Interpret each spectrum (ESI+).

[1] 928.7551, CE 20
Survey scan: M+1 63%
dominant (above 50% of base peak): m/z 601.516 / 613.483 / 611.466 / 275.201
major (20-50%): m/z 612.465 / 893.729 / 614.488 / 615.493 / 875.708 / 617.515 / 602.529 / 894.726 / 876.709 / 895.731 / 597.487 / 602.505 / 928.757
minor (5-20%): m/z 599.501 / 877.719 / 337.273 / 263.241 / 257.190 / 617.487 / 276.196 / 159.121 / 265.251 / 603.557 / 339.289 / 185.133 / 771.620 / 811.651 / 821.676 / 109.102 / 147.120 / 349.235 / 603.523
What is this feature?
Ion formula C57H102NO8+; adduct and structure open. Likely class: Glycerolipids. Confidence 0.98. RT = 362 s.
Assigned peaks: m/z 109.102 C8H13+; m/z 185.133 C14H17+; m/z 257.190 C18H25O+; m/z 265.251 C18H33O+; m/z 275.201 C18H27O2+; m/z 276.196 C17H26NO2+; m/z 337.273 C21H37O3+; m/z 339.289 C21H39O3+; m/z 597.487 C39H65O4+; m/z 599.501 C39H67O4+; m/z 601.516 C39H69O4+; m/z 602.505 C34H68NO7+; m/z 603.557 C36H75O6+; m/z 611.466 C39H63O5+; m/z 612.465 C38H62NO5+; m/z 613.483 C39H65O5+; m/z 617.515 C39H69O5+; m/z 771.620 C48H83O7+; m/z 811.651 C51H87O7+; m/z 875.708 C57H95O6+ (2 H2O + NH3 lost); m/z 876.709 C56H94NO6+ (CH8O2 lost); m/z 893.729 C57H97O7+ (H2O + NH3 lost); m/z 894.726 C56H96NO7+ (CH6O lost); m/z 928.757 C57H102NO8+ (precursor)

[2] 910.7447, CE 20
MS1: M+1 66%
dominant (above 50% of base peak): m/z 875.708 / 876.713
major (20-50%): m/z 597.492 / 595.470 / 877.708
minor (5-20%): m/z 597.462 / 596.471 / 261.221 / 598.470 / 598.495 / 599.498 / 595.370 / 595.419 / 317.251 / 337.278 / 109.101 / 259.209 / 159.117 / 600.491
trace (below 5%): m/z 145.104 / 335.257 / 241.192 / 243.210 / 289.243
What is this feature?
Ion formula C57H100NO7+; adduct and structure open. Likely class: Glycerolipids. Confidence 0.99. RT = 377 s.
Assigned peaks: m/z 109.101 C8H13+; m/z 159.117 C12H15+; m/z 243.210 C18H27+; m/z 261.221 C18H29O+; m/z 335.257 C21H35O3+; m/z 595.470 C39H63O4+; m/z 596.471 C38H62NO4+; m/z 597.492 C39H65O4+; m/z 598.470 C34H64NO7+; m/z 875.708 C57H95O6+ (H2O + NH3 lost); m/z 876.713 C56H94NO6+ (CH6O lost)

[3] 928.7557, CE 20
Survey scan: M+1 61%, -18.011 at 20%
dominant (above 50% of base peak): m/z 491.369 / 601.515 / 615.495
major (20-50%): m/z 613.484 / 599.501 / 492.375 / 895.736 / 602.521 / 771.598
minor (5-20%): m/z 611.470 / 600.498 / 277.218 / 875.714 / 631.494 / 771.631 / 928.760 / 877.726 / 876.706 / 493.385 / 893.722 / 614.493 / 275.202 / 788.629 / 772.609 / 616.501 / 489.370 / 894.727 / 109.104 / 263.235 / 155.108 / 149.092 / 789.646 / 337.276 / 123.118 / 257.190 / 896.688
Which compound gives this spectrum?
Ion formula C57H102NO8+; adduct and structure open. Confidence 0.93. RT = 370 s.
Assigned peaks: m/z 123.118 C9H15+; m/z 155.108 C9H15O2+; m/z 257.190 C18H25O+; m/z 275.202 C18H27O2+; m/z 277.218 C18H29O2+; m/z 337.276 C21H37O3+; m/z 489.370 C34H49O2+; m/z 491.369 C37H47+; m/z 493.385 C37H49+; m/z 599.501 C39H67O4+; m/z 600.498 C38H66NO4+; m/z 611.470 C39H63O5+; m/z 613.484 C39H65O5+; m/z 615.495 C39H67O5+; m/z 631.494 C39H67O6+; m/z 772.609 C47H82NO7+; m/z 875.714 C57H95O6+ (2 H2O + NH3 lost); m/z 876.706 C56H94NO6+ (CH8O2 lost); m/z 893.722 C57H97O7+ (H2O + NH3 lost); m/z 894.727 C56H96NO7+ (CH6O lost); m/z 928.760 C57H102NO8+ (precursor)

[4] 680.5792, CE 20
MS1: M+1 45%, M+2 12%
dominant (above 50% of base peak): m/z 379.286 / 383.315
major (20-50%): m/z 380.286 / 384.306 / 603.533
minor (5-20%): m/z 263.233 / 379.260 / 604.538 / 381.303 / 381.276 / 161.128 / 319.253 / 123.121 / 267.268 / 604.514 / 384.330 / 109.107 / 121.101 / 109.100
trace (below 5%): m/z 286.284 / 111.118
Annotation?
Ion C41H78NO6+, likely [M+NH4]+ of C41H74O6; structure open. Likely class: Glycerolipids. Confidence 0.94. RT = 373 s.
Assigned peaks: m/z 121.101 C9H13+; m/z 267.268 C18H35O+; m/z 379.286 C23H39O4+; m/z 381.303 C23H41O4+; m/z 383.315 C23H43O4+; m/z 603.533 C39H71O4+ (C2H7NO2 lost)

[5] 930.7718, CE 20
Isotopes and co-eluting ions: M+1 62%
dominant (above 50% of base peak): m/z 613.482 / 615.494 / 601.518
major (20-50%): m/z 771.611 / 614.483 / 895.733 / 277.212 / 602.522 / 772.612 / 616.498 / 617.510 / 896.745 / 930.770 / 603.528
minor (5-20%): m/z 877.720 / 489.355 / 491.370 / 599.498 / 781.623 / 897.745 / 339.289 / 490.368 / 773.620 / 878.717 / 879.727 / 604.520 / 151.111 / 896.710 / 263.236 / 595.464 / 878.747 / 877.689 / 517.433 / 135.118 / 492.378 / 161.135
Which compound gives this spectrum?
Ion formula C57H104NO8+; adduct and structure open. Likely class: Glycerolipids. Confidence 0.98. RT = 376 s.
Assigned peaks: m/z 135.118 C10H15+; m/z 151.111 C10H15O+; m/z 263.236 C18H31O+; m/z 339.289 C21H39O3+; m/z 490.368 C33H48NO2+; m/z 491.370 C37H47+; m/z 601.518 C39H69O4+; m/z 604.520 C34H70NO7+; m/z 613.482 C39H65O5+; m/z 617.510 C39H69O5+; m/z 771.611 C48H83O7+; m/z 772.612 C47H82NO7+; m/z 878.747 C53H100NO8+ (C4H4 lost); m/z 930.770 C57H104NO8+ (precursor)

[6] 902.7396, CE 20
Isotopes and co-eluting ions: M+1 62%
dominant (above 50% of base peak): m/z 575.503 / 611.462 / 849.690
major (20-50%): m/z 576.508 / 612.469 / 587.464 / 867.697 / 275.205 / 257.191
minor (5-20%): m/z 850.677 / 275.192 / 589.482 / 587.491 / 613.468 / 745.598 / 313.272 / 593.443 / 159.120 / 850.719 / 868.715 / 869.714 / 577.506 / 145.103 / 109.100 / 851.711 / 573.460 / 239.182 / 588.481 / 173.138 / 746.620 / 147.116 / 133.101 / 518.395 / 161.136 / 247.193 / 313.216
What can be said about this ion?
Ion formula C55H100NO8+; adduct and structure open. Likely class: Glycerolipids. Confidence 0.98. RT = 364 s.
Assigned peaks: m/z 109.100 C8H13+; m/z 133.101 C10H13+; m/z 147.116 C11H15+; m/z 239.182 C18H23+; m/z 257.191 C18H25O+; m/z 313.216 C21H29O2+; m/z 313.272 C19H37O3+; m/z 575.503 C37H67O4+; m/z 587.464 C37H63O5+; m/z 587.491 C34H67O7+; m/z 588.481 C33H66NO7+; m/z 589.482 C37H65O5+; m/z 593.443 C35H61O7+; m/z 745.598 C46H81O7+; m/z 850.719 C51H96NO8+ (C4H4 lost)

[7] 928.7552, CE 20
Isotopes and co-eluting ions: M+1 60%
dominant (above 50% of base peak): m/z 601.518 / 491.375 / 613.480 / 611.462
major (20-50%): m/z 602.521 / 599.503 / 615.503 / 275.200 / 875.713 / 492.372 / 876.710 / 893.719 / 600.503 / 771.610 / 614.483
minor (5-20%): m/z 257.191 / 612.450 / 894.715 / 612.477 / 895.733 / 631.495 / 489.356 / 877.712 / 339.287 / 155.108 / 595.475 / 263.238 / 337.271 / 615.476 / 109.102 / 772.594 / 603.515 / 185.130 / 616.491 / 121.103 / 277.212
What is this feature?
Ion formula C57H102NO8+; adduct and structure open. Likely class: Glycerolipids. Confidence 0.97. RT = 369 s.
Assigned peaks: m/z 109.102 C8H13+; m/z 257.191 C18H25O+; m/z 263.238 C18H31O+; m/z 275.200 C18H27O2+; m/z 339.287 C21H39O3+; m/z 491.375 C30H51O5+; m/z 492.372 C29H50NO5+; m/z 595.475 C39H63O4+; m/z 599.503 C39H67O4+; m/z 600.503 C38H66NO4+; m/z 601.518 C39H69O4+; m/z 612.450 C34H62NO8+; m/z 613.480 C39H65O5+; m/z 615.503 C39H67O5+; m/z 631.495 C39H67O6+; m/z 771.610 C48H83O7+; m/z 875.713 C57H95O6+ (2 H2O + NH3 lost); m/z 876.710 C56H94NO6+ (CH8O2 lost); m/z 893.719 C57H97O7+ (H2O + NH3 lost); m/z 894.715 C56H96NO7+ (CH6O lost)

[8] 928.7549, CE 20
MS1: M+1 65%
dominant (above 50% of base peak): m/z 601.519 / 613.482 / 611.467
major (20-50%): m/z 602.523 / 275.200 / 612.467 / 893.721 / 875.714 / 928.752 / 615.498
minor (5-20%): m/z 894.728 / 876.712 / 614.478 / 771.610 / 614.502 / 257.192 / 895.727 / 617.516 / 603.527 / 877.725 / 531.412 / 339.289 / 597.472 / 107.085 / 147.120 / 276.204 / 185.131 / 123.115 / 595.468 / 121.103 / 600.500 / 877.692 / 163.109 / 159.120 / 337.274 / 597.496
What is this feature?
Ion formula C57H102NO8+; adduct and structure open. Likely class: Glycerolipids. Confidence 0.98. RT = 364 s.
Assigned peaks: m/z 107.085 C8H11+; m/z 121.103 C9H13+; m/z 257.192 C18H25O+; m/z 275.200 C18H27O2+; m/z 337.274 C21H37O3+; m/z 339.289 C21H39O3+; m/z 597.472 C35H65O7+; m/z 600.500 C38H66NO4+; m/z 601.519 C39H69O4+; m/z 611.467 C39H63O5+; m/z 612.467 C38H62NO5+; m/z 613.482 C39H65O5+; m/z 614.478 C38H64NO5+; m/z 614.502 C35H68NO7+; m/z 615.498 C39H67O5+; m/z 617.516 C39H69O5+; m/z 771.610 C48H83O7+; m/z 875.714 C57H95O6+ (2 H2O + NH3 lost); m/z 876.712 C56H94NO6+ (CH8O2 lost); m/z 893.721 C57H97O7+ (H2O + NH3 lost); m/z 928.752 C57H102NO8+ (precursor)

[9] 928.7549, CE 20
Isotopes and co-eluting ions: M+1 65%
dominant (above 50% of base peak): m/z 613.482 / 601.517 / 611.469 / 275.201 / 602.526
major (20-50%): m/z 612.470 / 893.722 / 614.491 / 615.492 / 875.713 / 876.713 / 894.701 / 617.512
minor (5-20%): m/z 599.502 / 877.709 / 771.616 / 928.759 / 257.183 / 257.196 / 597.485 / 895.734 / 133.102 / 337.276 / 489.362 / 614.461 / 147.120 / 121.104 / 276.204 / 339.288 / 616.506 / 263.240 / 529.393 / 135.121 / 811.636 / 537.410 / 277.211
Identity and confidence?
Ion formula C57H102NO8+; adduct and structure open. Likely class: Glycerolipids. Confidence 0.98. RT = 363 s.
Assigned peaks: m/z 133.102 C10H13+; m/z 275.201 C18H27O2+; m/z 337.276 C21H37O3+; m/z 339.288 C21H39O3+; m/z 529.393 C33H53O5+; m/z 597.485 C39H65O4+; m/z 599.502 C39H67O4+; m/z 601.517 C39H69O4+; m/z 611.469 C39H63O5+; m/z 613.482 C39H65O5+; m/z 614.461 C34H64NO8+; m/z 617.512 C39H69O5+; m/z 771.616 C48H83O7+; m/z 875.713 C57H95O6+ (2 H2O + NH3 lost); m/z 876.713 C56H94NO6+ (CH8O2 lost); m/z 893.722 C57H97O7+ (H2O + NH3 lost); m/z 928.759 C57H102NO8+ (precursor)

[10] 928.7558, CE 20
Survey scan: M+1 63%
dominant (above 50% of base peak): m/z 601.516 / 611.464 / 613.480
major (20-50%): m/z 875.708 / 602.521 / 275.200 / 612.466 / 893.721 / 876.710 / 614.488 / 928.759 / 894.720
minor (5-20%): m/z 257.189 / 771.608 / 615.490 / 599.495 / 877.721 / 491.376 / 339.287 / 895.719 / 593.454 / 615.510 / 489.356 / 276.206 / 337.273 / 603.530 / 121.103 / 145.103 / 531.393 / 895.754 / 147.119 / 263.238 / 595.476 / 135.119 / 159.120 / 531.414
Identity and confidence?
Ion formula C57H102NO8+; adduct and structure open. Likely class: Glycerolipids. Confidence 0.98. RT = 366 s.
Assigned peaks: m/z 257.189 C18H25O+; m/z 263.238 C18H31O+; m/z 275.200 C18H27O2+; m/z 337.273 C21H37O3+; m/z 491.376 C30H51O5+; m/z 595.476 C39H63O4+; m/z 601.516 C39H69O4+; m/z 611.464 C39H63O5+; m/z 613.480 C39H65O5+; m/z 875.708 C57H95O6+ (2 H2O + NH3 lost); m/z 876.710 C56H94NO6+ (CH8O2 lost); m/z 893.721 C57H97O7+ (H2O + NH3 lost); m/z 894.720 C56H96NO7+ (CH6O lost); m/z 928.759 C57H102NO8+ (precursor)

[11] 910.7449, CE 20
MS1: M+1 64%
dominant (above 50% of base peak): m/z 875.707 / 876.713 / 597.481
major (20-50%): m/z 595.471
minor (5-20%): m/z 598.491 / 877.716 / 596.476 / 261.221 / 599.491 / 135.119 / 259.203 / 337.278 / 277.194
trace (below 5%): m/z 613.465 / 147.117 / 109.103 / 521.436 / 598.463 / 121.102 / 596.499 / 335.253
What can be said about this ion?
Ion formula C57H100NO7+; adduct and structure open. Likely class: Glycerolipids. Confidence 0.99. RT = 378 s.
Assigned peaks: m/z 121.102 C9H13+; m/z 147.117 C11H15+; m/z 261.221 C18H29O+; m/z 277.194 C21H25+; m/z 521.436 C36H57O2+; m/z 595.471 C39H63O4+; m/z 599.491 C35H67O7+; m/z 875.707 C57H95O6+ (H2O + NH3 lost); m/z 876.713 C56H94NO6+ (CH6O lost)

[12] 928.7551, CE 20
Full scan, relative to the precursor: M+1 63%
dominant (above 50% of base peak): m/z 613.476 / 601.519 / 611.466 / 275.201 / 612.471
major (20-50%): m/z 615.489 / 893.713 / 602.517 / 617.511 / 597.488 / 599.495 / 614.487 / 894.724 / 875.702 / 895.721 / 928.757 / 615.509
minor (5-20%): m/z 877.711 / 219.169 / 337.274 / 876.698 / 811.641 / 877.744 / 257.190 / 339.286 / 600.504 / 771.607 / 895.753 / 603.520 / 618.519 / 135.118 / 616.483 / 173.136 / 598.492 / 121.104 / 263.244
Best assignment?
Ion formula C57H102NO8+; adduct and structure open. Likely class: Glycerolipids. Confidence 0.98. RT = 362 s.
Assigned peaks: m/z 135.118 C10H15+; m/z 257.190 C18H25O+; m/z 275.201 C18H27O2+; m/z 337.274 C21H37O3+; m/z 597.488 C39H65O4+; m/z 600.504 C38H66NO4+; m/z 601.519 C39H69O4+; m/z 602.517 C38H68NO4+; m/z 611.466 C39H63O5+; m/z 616.483 C34H66NO8+; m/z 617.511 C39H69O5+; m/z 811.641 C51H87O7+; m/z 894.724 C56H96NO7+ (CH6O lost); m/z 928.757 C57H102NO8+ (precursor)

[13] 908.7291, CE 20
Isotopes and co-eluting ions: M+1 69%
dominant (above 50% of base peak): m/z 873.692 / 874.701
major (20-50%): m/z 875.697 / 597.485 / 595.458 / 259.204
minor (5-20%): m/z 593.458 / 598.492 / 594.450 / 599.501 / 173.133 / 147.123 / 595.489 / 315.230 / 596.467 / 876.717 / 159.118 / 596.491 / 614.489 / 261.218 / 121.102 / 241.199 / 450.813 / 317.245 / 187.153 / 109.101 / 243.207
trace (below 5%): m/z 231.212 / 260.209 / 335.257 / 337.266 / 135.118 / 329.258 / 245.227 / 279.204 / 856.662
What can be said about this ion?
Ion formula C57H98NO7+; adduct and structure open. Likely class: Glycerolipids. Confidence 0.97. RT = 370 s.
Assigned peaks: m/z 109.101 C8H13+; m/z 121.102 C9H13+; m/z 135.118 C10H15+; m/z 159.118 C12H15+; m/z 173.133 C13H17+; m/z 231.212 C17H27+; m/z 245.227 C18H29+; m/z 315.230 C21H31O2+; m/z 335.257 C21H35O3+; m/z 593.458 C39H61O4+; m/z 595.458 C35H63O7+; m/z 596.467 C38H62NO4+; m/z 596.491 C35H66NO6+; m/z 597.485 C39H65O4+; m/z 599.501 C39H67O4+; m/z 873.692 C57H93O6+ (H2O + NH3 lost)

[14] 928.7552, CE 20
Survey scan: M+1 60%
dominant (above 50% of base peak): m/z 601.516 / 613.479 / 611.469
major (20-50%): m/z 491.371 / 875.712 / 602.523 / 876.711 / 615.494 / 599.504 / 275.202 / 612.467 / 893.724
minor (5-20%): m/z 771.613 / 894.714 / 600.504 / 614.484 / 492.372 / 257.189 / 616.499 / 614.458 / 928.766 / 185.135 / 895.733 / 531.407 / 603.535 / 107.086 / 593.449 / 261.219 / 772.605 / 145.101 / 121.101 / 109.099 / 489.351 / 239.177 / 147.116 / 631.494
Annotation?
Ion formula C57H102NO8+; adduct and structure open. Likely class: Glycerolipids. Confidence 0.98. RT = 368 s.
Assigned peaks: m/z 107.086 C8H11+; m/z 121.101 C9H13+; m/z 145.101 C11H13+; m/z 147.116 C11H15+; m/z 257.189 C18H25O+; m/z 275.202 C18H27O2+; m/z 489.351 C37H45+; m/z 531.407 C33H55O5+; m/z 599.504 C39H67O4+; m/z 600.504 C38H66NO4+; m/z 601.516 C39H69O4+; m/z 603.535 C39H71O4+; m/z 611.469 C39H63O5+; m/z 612.467 C38H62NO5+; m/z 613.479 C39H65O5+; m/z 631.494 C39H67O6+; m/z 771.613 C48H83O7+; m/z 772.605 C47H82NO7+; m/z 875.712 C57H95O6+ (2 H2O + NH3 lost); m/z 876.711 C56H94NO6+ (CH8O2 lost); m/z 893.724 C57H97O7+ (H2O + NH3 lost); m/z 894.714 C56H96NO7+ (CH6O lost); m/z 928.766 C57H102NO8+ (precursor)

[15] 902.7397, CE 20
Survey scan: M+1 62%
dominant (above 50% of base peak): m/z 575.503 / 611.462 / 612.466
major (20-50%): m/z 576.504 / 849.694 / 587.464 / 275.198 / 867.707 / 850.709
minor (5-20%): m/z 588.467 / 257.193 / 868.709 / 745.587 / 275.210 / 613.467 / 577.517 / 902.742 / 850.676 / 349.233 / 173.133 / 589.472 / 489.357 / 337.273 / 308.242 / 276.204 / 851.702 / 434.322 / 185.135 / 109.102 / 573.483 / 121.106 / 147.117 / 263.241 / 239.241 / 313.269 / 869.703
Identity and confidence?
Ion formula C55H100NO8+; adduct and structure open. Likely class: Glycerolipids. Confidence 0.98. RT = 362 s.
Assigned peaks: m/z 109.102 C8H13+; m/z 147.117 C11H15+; m/z 173.133 C13H17+; m/z 308.242 C15H34NO5+; m/z 337.273 C21H37O3+; m/z 489.357 C30H49O5+; m/z 575.503 C37H67O4+; m/z 577.517 C37H69O4+; m/z 587.464 C37H63O5+; m/z 849.694 C55H93O6+ (2 H2O + NH3 lost); m/z 850.709 C51H96NO8+ (C4H4 lost); m/z 867.707 C55H95O7+ (H2O + NH3 lost); m/z 868.709 C54H94NO7+ (CH6O lost); m/z 902.742 C55H100NO8+ (precursor)

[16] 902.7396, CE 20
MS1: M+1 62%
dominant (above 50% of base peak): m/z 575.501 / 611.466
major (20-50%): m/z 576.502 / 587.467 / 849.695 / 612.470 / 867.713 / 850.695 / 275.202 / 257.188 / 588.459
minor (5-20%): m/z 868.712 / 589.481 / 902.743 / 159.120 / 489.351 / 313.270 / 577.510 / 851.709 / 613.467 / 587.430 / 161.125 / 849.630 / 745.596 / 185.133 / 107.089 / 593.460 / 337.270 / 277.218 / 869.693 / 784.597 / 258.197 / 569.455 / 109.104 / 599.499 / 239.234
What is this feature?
Ion formula C55H100NO8+; adduct and structure open. Likely class: Glycerolipids. Confidence 0.98. RT = 364 s.
Assigned peaks: m/z 185.133 C14H17+; m/z 275.202 C18H27O2+; m/z 277.218 C18H29O2+; m/z 489.351 C37H45+; m/z 569.455 C37H61O4+; m/z 575.501 C37H67O4+; m/z 576.502 C36H66NO4+; m/z 587.430 C36H59O6+; m/z 587.467 C37H63O5+; m/z 589.481 C37H65O5+; m/z 613.467 C35H65O8+; m/z 745.596 C46H81O7+; m/z 849.695 C55H93O6+ (2 H2O + NH3 lost); m/z 850.695 C54H92NO6+ (CH8O2 lost); m/z 867.713 C55H95O7+ (H2O + NH3 lost); m/z 902.743 C55H100NO8+ (precursor)

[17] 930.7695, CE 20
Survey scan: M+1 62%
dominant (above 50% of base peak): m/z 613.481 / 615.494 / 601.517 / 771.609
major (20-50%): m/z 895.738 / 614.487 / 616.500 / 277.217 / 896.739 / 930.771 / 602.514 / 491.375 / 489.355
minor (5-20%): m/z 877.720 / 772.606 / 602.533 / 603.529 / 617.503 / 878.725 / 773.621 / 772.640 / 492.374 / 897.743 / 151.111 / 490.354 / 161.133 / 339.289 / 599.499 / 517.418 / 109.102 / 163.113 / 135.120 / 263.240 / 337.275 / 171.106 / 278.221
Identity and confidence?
Ion formula C57H104NO8+; adduct and structure open. Likely class: Glycerolipids. Confidence 0.98. RT = 373 s.
Assigned peaks: m/z 109.102 C8H13+; m/z 161.133 C12H17+; m/z 163.113 C11H15O+; m/z 277.217 C18H29O2+; m/z 337.275 C21H37O3+; m/z 339.289 C21H39O3+; m/z 490.354 C29H48NO5+; m/z 491.375 C30H51O5+; m/z 601.517 C39H69O4+; m/z 602.514 C38H68NO4+; m/z 602.533 C35H72NO6+; m/z 613.481 C39H65O5+; m/z 771.609 C48H83O7+; m/z 772.606 C47H82NO7+; m/z 878.725 C56H96NO6+ (CH8O2 lost); m/z 895.738 C57H99O7+ (H2O + NH3 lost); m/z 896.739 C56H98NO7+ (CH6O lost); m/z 930.771 C57H104NO8+ (precursor)

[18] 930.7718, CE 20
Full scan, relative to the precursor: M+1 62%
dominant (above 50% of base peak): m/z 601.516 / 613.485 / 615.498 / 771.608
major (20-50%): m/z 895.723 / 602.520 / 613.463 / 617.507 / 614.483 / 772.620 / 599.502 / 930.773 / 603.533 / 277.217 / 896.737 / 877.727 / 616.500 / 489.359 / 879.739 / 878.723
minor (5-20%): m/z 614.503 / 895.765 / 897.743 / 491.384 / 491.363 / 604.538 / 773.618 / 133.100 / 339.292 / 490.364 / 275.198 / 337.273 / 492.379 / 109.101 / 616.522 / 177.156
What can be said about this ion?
Ion formula C57H104NO8+; adduct and structure open. Likely class: Glycerolipids. Confidence 0.98. RT = 377 s.
Assigned peaks: m/z 109.101 C8H13+; m/z 133.100 C10H13+; m/z 277.217 C18H29O2+; m/z 337.273 C21H37O3+; m/z 339.292 C21H39O3+; m/z 489.359 C30H49O5+; m/z 599.502 C39H67O4+; m/z 601.516 C39H69O4+; m/z 603.533 C39H71O4+; m/z 613.485 C39H65O5+; m/z 614.483 C38H64NO5+; m/z 614.503 C35H68NO7+; m/z 615.498 C39H67O5+; m/z 877.727 C57H97O6+ (2 H2O + NH3 lost); m/z 878.723 C56H96NO6+ (CH8O2 lost); m/z 896.737 C56H98NO7+ (CH6O lost); m/z 930.773 C57H104NO8+ (precursor)

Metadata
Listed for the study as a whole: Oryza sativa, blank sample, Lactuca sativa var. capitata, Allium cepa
Mass spectrometer: Waters Xevo G2 Q-Tof
This injection: biomaterial provider: NARO Genebank; tissue: seed; organism: Glycine max; bio material: MAFF:JP28856; cultivar: Misuzu
Dataset: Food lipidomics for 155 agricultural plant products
